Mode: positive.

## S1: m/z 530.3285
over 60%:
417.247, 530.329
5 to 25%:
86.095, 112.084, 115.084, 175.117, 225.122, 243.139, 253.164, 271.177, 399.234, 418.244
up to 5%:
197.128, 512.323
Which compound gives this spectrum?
Ion C23H44N7O7+, likely [M+H]+ of C23H43N7O7; structure open. Eluted at 3.4 min.
Assigned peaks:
86.095 = C5H12N+
197.128 = C10H17N2O2+
271.177 = C12H23N4O3+
512.323 = C23H42N7O6+ loss of H2O
530.329 = precursor

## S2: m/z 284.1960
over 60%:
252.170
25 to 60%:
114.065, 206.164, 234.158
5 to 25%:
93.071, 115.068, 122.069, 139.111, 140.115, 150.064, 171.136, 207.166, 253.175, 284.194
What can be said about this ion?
Ion C14H26N3O3+, likely [M+H]+ of C14H25N3O3; structure open. Eluted at 3.5 min.
Assigned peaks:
93.071 = C7H9+
114.065 = C4H8N3O+
206.164 = C12H20N3+ loss of C2H6O3
234.158 = C13H20N3O+ loss of CH6O2
252.170 = C13H22N3O2+ loss of CH4O

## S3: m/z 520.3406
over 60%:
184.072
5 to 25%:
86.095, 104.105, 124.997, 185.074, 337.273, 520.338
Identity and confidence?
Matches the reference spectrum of LPC 18:2: C26H50NO7P, ion [M+H]+. (lysophosphatidylcholine). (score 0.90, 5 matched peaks). Eluted at 6.3 min.
Assigned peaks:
86.095 = C5H12N+
184.072 = C5H15NO4P+
520.338 = precursor

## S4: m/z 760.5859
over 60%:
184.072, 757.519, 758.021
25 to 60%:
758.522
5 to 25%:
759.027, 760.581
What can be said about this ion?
Fragments are those of a phosphatidylcholine. Mass fits PC 34:1, C42H82NO8P, as [M+H]+. Eluted at 9.4 min.
Assigned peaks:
184.072 = C5H15NO4P+
760.581 = precursor

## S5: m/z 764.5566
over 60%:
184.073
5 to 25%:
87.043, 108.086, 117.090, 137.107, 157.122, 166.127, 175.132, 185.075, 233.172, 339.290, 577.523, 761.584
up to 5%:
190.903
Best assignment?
Level 3: PC O-36:6 | C44H78NO7P | [M+H]+. Only the total of carbons and double bonds is known. Eluted at 9.7 min.
Assigned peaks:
87.043 = C4H7O2+
117.090 = C6H13O2+
157.122 = C9H17O2+
175.132 = C9H19O3+
184.073 = C5H15NO4P+
339.290 = C21H39O3+
577.523 = C37H69O4+

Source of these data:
Sample origin: Homo sapiens
Acquired on: maXis
Preparation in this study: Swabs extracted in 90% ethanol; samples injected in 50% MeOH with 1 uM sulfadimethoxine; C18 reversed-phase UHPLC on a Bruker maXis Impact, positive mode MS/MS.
Treatment: after probiotic supplement
Method: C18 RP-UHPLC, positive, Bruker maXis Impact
Material: vaginal swab
Clinical group: pregnant
Dataset: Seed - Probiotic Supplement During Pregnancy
